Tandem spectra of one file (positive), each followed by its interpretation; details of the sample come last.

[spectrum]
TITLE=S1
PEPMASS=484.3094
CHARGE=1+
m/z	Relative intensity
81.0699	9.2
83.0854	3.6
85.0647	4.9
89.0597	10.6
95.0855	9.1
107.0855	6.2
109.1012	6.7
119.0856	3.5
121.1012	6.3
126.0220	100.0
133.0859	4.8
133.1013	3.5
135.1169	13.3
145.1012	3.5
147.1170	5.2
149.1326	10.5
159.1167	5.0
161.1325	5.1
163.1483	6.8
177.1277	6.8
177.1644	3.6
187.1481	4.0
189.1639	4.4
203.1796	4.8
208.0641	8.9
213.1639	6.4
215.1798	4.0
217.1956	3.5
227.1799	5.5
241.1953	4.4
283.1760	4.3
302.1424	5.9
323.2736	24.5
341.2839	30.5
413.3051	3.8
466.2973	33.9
[M+H]+, C26H45NO5S, CC(CCC(=O)NCCS(=O)(=O)O)C1CCC2C3CCC4CC(O)CCC4(C)C3CCC12C, Taurolithocholic acid [level 2]. RT = 9.1 min.
Peak assignments: m/z 466.2973 C26H44NO4S+; m/z 341.2839 C24H37O+; m/z 323.2736 C24H35+; m/z 302.1424 C14H24NO4S+; m/z 241.1953 C18H25+; m/z 227.1799 C17H23+; m/z 217.1956 C16H25+; m/z 215.1798 C16H23+; m/z 213.1639 C16H21+; m/z 208.0641 C7H14NO4S+ (*C(C)CCC(=O)NCCS(=O)(=O)O); m/z 203.1796 C15H23+; m/z 189.1639 C14H21+; m/z 187.1481 C14H19+; m/z 177.1644 C13H21+; m/z 177.1277 C12H17O+; m/z 163.1483 C12H19+; m/z 161.1325 C12H17+; m/z 159.1167 C12H15+; m/z 149.1326 C11H17+; m/z 147.1170 C11H15+; m/z 145.1012 C11H13+; m/z 135.1169 C10H15+; m/z 133.1013 C10H13+; m/z 126.0220 C2H8NO3S+; m/z 121.1012 C9H13+; m/z 109.1012 C8H13+; m/z 107.0855 C8H11+; m/z 95.0855 C7H11+; m/z 85.0647 C5H9O+; m/z 83.0854 C6H11+; m/z 81.0699 C6H9+

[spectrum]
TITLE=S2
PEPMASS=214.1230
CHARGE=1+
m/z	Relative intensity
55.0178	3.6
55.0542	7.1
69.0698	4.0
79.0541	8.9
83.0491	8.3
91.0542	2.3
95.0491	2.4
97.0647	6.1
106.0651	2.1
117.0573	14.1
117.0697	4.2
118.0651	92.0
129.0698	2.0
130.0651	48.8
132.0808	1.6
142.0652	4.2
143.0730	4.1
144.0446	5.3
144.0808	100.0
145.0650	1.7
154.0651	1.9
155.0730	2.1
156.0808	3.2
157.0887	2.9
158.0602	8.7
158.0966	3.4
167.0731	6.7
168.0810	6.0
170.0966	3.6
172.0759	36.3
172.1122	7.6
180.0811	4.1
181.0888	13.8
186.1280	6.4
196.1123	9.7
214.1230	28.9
Ion formula C14H16NO+; adduct and structure open. Likely class: Indoles and derivatives. Estimated probability 1.00. RT = 9.0 min.
Peak assignments: m/z 214.1230 C14H16NO+ (precursor); m/z 196.1123 C14H14N+; m/z 186.1280 C13H16N+; m/z 181.0888 C13H11N+•; m/z 180.0811 C13H10N+; m/z 172.1122 C12H14N+; m/z 172.0759 C11H10NO+; m/z 168.0810 C12H10N+; m/z 158.0602 C10H8NO+; m/z 144.0808 C10H10N+; m/z 144.0446 C9H6NO+; m/z 142.0652 C10H8N+; m/z 130.0651 C9H8N+; m/z 118.0651 C8H8N+; m/z 117.0697 C9H9+; m/z 117.0573 C8H7N+•; m/z 97.0647 C6H9O+; m/z 83.0491 C5H7O+; m/z 79.0541 C6H7+; m/z 69.0698 C5H9+; m/z 55.0542 C4H7+

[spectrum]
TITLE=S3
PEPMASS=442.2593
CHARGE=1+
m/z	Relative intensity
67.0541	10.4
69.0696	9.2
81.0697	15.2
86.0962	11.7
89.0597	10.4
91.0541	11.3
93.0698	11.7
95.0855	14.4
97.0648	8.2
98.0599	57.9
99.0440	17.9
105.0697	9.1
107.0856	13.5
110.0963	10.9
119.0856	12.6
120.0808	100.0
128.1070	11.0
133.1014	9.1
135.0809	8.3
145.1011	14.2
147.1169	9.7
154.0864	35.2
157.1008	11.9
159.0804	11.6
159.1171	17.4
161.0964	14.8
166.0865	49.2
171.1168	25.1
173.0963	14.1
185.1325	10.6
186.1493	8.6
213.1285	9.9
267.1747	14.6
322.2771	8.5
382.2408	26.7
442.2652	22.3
Ion formula C26H36NO5+; adduct and structure open. Estimated probability 0.97. RT = 9.1 min.
Peak assignments: m/z 267.1747 C19H23O+; m/z 213.1285 C15H17O+; m/z 186.1493 C10H20NO2+; m/z 185.1325 C14H17+; m/z 173.0963 C12H13O+; m/z 171.1168 C13H15+; m/z 166.0865 C9H12NO2+; m/z 161.0964 C11H13O+; m/z 159.1171 C12H15+; m/z 159.0804 C11H11O+; m/z 157.1008 C12H13+; m/z 154.0864 C8H12NO2+; m/z 147.1169 C11H15+; m/z 145.1011 C11H13+; m/z 135.0809 C9H11O+; m/z 133.1014 C10H13+; m/z 128.1070 C7H14NO+; m/z 120.0808 C8H10N+; m/z 119.0856 C9H11+; m/z 110.0963 C7H12N+; m/z 107.0856 C8H11+; m/z 105.0697 C8H9+; m/z 99.0440 C5H7O2+; m/z 98.0599 C5H8NO+; m/z 97.0648 C6H9O+; m/z 95.0855 C7H11+; m/z 93.0698 C7H9+; m/z 91.0541 C7H7+; m/z 86.0962 C5H12N+; m/z 81.0697 C6H9+; m/z 69.0696 C5H9+; m/z 67.0541 C5H7+

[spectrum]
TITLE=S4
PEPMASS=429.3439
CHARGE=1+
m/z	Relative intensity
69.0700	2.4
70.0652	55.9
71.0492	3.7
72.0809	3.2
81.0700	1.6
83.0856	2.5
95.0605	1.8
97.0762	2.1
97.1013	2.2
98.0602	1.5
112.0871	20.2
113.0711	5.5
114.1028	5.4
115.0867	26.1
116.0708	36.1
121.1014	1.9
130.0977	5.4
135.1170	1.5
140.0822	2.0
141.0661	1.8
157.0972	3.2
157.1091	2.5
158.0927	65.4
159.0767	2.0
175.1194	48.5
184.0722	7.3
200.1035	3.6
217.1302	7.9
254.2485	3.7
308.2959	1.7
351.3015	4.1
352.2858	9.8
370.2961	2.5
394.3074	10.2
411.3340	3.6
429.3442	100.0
C22H45N4O4+; most likely C22H44N4O4 as [M+H]+. No structure assigned. Estimated probability 1.00. RT = 9.0 min.
Peak assignments: m/z 429.3442 C22H45N4O4+ (precursor); m/z 411.3340 C22H43N4O3+; m/z 394.3074 C22H40N3O3+; m/z 352.2858 C21H38NO3+; m/z 351.3015 C21H39N2O2+; m/z 254.2485 C16H32NO+; m/z 217.1302 C8H17N4O3+; m/z 200.1035 C8H14N3O3+; m/z 184.0722 C7H10N3O3+; m/z 175.1194 C6H15N4O2+; m/z 158.0927 C6H12N3O2+; m/z 157.0972 C7H13N2O2+; m/z 130.0977 C5H12N3O+; m/z 116.0708 C5H10NO2+; m/z 115.0867 C5H11N2O+; m/z 114.1028 C5H12N3+; m/z 113.0711 C5H9N2O+; m/z 112.0871 C5H10N3+; m/z 72.0809 C4H10N+; m/z 71.0492 C4H7O+; m/z 70.0652 C4H8N+
Possible structures for C22H44N4O4 [M+H]+ (probability): 3-hydroxyhexadecanoyl arginine, CCCCCCCCCCCCCC(O)CC(=O)NC(CCCNC(=N)N)C(=O)O (in silico): 12%; not listed: 88%

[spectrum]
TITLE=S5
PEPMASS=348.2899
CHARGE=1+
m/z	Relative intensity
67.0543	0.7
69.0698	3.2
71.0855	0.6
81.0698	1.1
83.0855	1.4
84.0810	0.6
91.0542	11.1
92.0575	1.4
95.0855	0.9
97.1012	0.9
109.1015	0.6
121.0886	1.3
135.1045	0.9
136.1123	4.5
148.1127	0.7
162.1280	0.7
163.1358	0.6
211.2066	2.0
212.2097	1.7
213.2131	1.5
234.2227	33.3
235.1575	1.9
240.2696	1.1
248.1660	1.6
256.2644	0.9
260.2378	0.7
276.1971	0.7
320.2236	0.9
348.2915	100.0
Ion formula C22H38NO2+; adduct and structure open. Estimated probability 1.00. RT = 9.1 min.
Peak assignments: m/z 348.2915 C22H38NO2+ (precursor); m/z 234.2227 C16H28N+; m/z 211.2066 C14H27O+; m/z 136.1123 C9H14N+; m/z 91.0542 C7H7+; m/z 83.0855 C6H11+; m/z 69.0698 C5H9+

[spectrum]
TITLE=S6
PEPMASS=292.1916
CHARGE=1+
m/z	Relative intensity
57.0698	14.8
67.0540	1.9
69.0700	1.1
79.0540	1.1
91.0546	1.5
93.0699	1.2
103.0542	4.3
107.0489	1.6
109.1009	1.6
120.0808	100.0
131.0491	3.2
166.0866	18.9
[M+H]+, C17H25NO3, CCCCCCCC(=O)NC(Cc1ccccc1)C(=O)O, Phe-C8:0 [level 2]. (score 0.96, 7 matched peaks). RT = 9.0 min.
Peak assignments: m/z 166.0866 C9H12NO2+ (*NC(Cc1ccccc1)C(=O)O); m/z 131.0491 C9H7O+; m/z 120.0808 C8H10N+ phenylalanine immonium; m/z 109.1009 C8H13+; m/z 107.0489 C7H7O+; m/z 103.0542 C8H7+; m/z 67.0540 C5H7+; m/z 57.0698 C4H9+ (*CCCC)

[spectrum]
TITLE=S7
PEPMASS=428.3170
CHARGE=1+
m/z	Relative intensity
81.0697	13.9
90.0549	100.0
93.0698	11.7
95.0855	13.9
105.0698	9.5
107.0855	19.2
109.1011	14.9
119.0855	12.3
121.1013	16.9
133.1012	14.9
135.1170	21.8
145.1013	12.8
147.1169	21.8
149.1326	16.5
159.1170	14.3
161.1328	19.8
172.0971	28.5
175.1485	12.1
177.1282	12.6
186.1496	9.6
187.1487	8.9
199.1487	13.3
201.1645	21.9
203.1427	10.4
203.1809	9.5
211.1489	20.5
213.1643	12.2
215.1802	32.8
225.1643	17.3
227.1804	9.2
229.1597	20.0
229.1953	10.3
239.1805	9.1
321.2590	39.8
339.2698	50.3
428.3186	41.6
Ion formula C27H42NO3+; adduct and structure open. Estimated probability 1.00. RT = 9.0 min.
Peak assignments: m/z 428.3186 C27H42NO3+ (precursor); m/z 321.2590 C24H33+; m/z 239.1805 C18H23+; m/z 229.1953 C17H25+; m/z 229.1597 C16H21O+; m/z 227.1804 C17H23+; m/z 225.1643 C17H21+; m/z 215.1802 C16H23+; m/z 213.1643 C16H21+; m/z 211.1489 C16H19+; m/z 203.1427 C14H19O+; m/z 201.1645 C15H21+; m/z 199.1487 C15H19+; m/z 187.1487 C14H19+; m/z 186.1496 C10H20NO2+; m/z 177.1282 C12H17O+; m/z 175.1485 C13H19+; m/z 172.0971 C8H14NO3+; m/z 161.1328 C12H17+; m/z 159.1170 C12H15+; m/z 149.1326 C11H17+; m/z 147.1169 C11H15+; m/z 145.1013 C11H13+; m/z 135.1170 C10H15+; m/z 133.1012 C10H13+; m/z 121.1013 C9H13+; m/z 119.0855 C9H11+; m/z 109.1011 C8H13+; m/z 107.0855 C8H11+; m/z 105.0698 C8H9+; m/z 95.0855 C7H11+; m/z 93.0698 C7H9+; m/z 90.0549 C3H8NO2+; m/z 81.0697 C6H9+

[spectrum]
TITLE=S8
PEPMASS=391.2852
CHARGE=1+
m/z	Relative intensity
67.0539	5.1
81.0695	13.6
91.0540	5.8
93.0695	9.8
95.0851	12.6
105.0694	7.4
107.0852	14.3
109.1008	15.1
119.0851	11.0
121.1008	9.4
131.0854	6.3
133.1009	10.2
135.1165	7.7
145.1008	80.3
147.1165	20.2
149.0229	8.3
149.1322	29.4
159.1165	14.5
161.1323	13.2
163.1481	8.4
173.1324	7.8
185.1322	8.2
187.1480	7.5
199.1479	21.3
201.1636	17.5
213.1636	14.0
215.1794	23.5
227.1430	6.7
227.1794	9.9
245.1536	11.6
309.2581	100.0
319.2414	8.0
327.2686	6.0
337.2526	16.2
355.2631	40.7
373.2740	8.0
Neutral formula C24H38O4 ([M+H]+); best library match 12-Ketolithocholic acid, SMILES CC(CCC(=O)O)C1CCC2C3CCC4CC(O)CCC4(C)C3CC(=O)C12C. RT = 9.1 min.
Peak assignments: m/z 373.2740 C24H37O3+; m/z 355.2631 C24H35O2+; m/z 337.2526 C24H33O+; m/z 327.2686 C23H35O+; m/z 319.2414 C24H31+; m/z 309.2581 C23H33+; m/z 245.1536 C16H21O2+; m/z 227.1794 C17H23+; m/z 215.1794 C16H23+; m/z 213.1636 C16H21+; m/z 201.1636 C15H21+; m/z 199.1479 C15H19+; m/z 187.1480 C14H19+; m/z 185.1322 C14H17+; m/z 173.1324 C13H17+; m/z 163.1481 C12H19+; m/z 161.1323 C12H17+; m/z 159.1165 C12H15+; m/z 149.1322 C11H17+; m/z 147.1165 C11H15+; m/z 145.1008 C11H13+; m/z 135.1165 C10H15+; m/z 133.1009 C10H13+; m/z 131.0854 C10H11+; m/z 121.1008 C9H13+; m/z 119.0851 C9H11+; m/z 109.1008 C8H13+; m/z 107.0852 C8H11+; m/z 105.0694 C8H9+; m/z 95.0851 C7H11+; m/z 93.0695 C7H9+; m/z 91.0540 C7H7+; m/z 81.0695 C6H9+

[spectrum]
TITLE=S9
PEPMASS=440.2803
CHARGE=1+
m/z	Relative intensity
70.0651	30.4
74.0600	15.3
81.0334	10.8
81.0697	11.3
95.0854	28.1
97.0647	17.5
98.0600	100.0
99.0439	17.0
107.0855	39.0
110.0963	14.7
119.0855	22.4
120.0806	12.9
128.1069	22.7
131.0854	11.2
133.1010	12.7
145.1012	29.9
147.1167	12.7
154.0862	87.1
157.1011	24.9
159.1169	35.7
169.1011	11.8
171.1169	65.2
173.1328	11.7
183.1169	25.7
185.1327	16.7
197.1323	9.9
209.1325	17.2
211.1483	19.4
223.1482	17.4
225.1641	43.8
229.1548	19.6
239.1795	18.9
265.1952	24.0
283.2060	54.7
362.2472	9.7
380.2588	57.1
Ion formula C27H38NO4+; adduct and structure open. Estimated probability 0.96. RT = 9.1 min.
Peak assignments: m/z 380.2588 C25H34NO2+; m/z 362.2472 C25H32NO+; m/z 283.2060 C20H27O+; m/z 265.1952 C20H25+; m/z 239.1795 C18H23+; m/z 225.1641 C17H21+; m/z 223.1482 C17H19+; m/z 211.1483 C16H19+; m/z 209.1325 C16H17+; m/z 197.1323 C15H17+; m/z 185.1327 C14H17+; m/z 183.1169 C14H15+; m/z 173.1328 C13H17+; m/z 171.1169 C13H15+; m/z 169.1011 C13H13+; m/z 159.1169 C12H15+; m/z 157.1011 C12H13+; m/z 154.0862 C8H12NO2+; m/z 147.1167 C11H15+; m/z 145.1012 C11H13+; m/z 133.1010 C10H13+; m/z 131.0854 C10H11+; m/z 128.1069 C7H14NO+; m/z 120.0806 C8H10N+; m/z 119.0855 C9H11+; m/z 110.0963 C7H12N+; m/z 107.0855 C8H11+; m/z 99.0439 C5H7O2+; m/z 98.0600 C5H8NO+; m/z 97.0647 C6H9O+; m/z 95.0854 C7H11+; m/z 81.0697 C6H9+; m/z 81.0334 C5H5O+; m/z 74.0600 C3H8NO+; m/z 70.0651 C4H8N+

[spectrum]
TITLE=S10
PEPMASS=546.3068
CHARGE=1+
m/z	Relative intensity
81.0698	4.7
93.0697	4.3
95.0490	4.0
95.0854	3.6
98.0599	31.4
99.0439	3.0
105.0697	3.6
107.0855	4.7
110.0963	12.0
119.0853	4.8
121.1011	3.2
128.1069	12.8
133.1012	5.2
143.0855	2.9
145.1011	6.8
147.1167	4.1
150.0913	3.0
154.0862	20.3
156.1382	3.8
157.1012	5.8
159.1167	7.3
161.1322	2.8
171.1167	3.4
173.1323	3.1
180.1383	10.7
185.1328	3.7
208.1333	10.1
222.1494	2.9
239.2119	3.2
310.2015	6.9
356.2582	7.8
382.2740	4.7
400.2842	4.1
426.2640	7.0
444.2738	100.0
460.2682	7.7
Ion formula C30H44NO8+; adduct and structure open. Estimated probability 1.00. RT = 9.1 min.
Peak assignments: m/z 460.2682 C26H38NO6+; m/z 444.2738 C26H38NO5+; m/z 426.2640 C26H36NO4+; m/z 400.2842 C25H38NO3+; m/z 382.2740 C25H36NO2+; m/z 356.2582 C23H34NO2+; m/z 310.2015 C17H28NO4+; m/z 208.1333 C12H18NO2+; m/z 180.1383 C11H18NO+; m/z 159.1167 C12H15+; m/z 157.1012 C12H13+; m/z 154.0862 C8H12NO2+; m/z 147.1167 C11H15+; m/z 145.1011 C11H13+; m/z 133.1012 C10H13+; m/z 128.1069 C7H14NO+; m/z 119.0853 C9H11+; m/z 110.0963 C7H12N+; m/z 107.0855 C8H11+; m/z 98.0599 C5H8NO+; m/z 93.0697 C7H9+; m/z 81.0698 C6H9+

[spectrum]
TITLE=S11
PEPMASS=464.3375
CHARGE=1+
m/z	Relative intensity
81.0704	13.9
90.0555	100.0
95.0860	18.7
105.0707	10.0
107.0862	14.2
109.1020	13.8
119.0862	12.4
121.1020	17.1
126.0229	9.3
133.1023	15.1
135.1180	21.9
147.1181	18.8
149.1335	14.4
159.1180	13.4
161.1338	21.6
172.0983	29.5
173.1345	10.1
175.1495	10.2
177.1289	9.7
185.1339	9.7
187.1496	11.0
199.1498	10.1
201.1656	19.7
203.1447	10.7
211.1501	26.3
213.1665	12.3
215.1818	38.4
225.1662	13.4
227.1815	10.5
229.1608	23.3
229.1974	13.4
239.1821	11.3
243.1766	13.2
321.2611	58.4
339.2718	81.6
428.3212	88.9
[M+H]+ of Alanine conjugated chenodeoxycholic acid (C27H45NO5); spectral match. CC(NC(=O)CCC(C)C1CCC2C3C(O)CC4CC(O)CCC4(C)C3CCC12C)C(=O)O Ambiguous: Ala-DCA (CC(NC(=O)CCC(C)C1CCC2C3CCC4CC(O)CCC4(C)C3CC(O)C12C)C(=O)O) fits too. RT = 9.0 min.
Peak assignments: m/z 149.1335 C11H17+; m/z 133.1023 C10H13+; m/z 121.1020 C9H13+; m/z 119.0862 C9H11+; m/z 109.1020 C8H13+; m/z 107.0862 C8H11+; m/z 105.0707 C8H9+; m/z 95.0860 C7H11+; m/z 90.0555 C3H8NO2+; m/z 81.0704 C6H9+

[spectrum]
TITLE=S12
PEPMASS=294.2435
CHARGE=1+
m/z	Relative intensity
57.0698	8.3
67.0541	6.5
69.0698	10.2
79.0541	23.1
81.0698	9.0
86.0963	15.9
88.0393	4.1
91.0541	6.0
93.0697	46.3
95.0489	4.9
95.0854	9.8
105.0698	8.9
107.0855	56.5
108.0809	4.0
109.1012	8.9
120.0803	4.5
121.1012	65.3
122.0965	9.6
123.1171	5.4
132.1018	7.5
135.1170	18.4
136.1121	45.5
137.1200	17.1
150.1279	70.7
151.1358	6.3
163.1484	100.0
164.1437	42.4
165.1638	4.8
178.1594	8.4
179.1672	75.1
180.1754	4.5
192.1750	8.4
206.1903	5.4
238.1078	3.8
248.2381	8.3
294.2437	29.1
C18H32NO2+; most likely C18H31NO2 as [M+H]+. No structure assigned. Estimated probability 0.82. RT = 9.0 min.
Peak assignments: m/z 294.2437 C18H32NO2+ (precursor); m/z 248.2381 C17H30N+; m/z 206.1903 C14H24N+; m/z 192.1750 C13H22N+; m/z 180.1754 C12H22N+; m/z 178.1594 C12H20N+; m/z 165.1638 C12H21+; m/z 164.1437 C11H18N+; m/z 163.1484 C12H19+; m/z 150.1279 C10H16N+; m/z 136.1121 C9H14N+; m/z 135.1170 C10H15+; m/z 132.1018 C6H14NO2+; m/z 123.1171 C9H15+; m/z 122.0965 C8H12N+; m/z 121.1012 C9H13+; m/z 120.0803 C8H10N+; m/z 109.1012 C8H13+; m/z 107.0855 C8H11+; m/z 105.0698 C8H9+; m/z 95.0854 C7H11+; m/z 95.0489 C6H7O+; m/z 93.0697 C7H9+; m/z 91.0541 C7H7+; m/z 88.0393 C3H6NO2+; m/z 86.0963 C5H12N+; m/z 81.0698 C6H9+; m/z 79.0541 C6H7+; m/z 69.0698 C5H9+; m/z 67.0541 C5H7+; m/z 57.0698 C4H9+

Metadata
Source: Burkholderia
MS platform: Orbitrap ID-X
Study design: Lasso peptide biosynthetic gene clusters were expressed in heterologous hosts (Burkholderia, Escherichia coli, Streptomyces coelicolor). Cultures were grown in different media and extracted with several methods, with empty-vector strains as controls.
Method: Orbitrap ID-X LC-MS/MS
Extract: butanol
Medium: 2S4G
Title: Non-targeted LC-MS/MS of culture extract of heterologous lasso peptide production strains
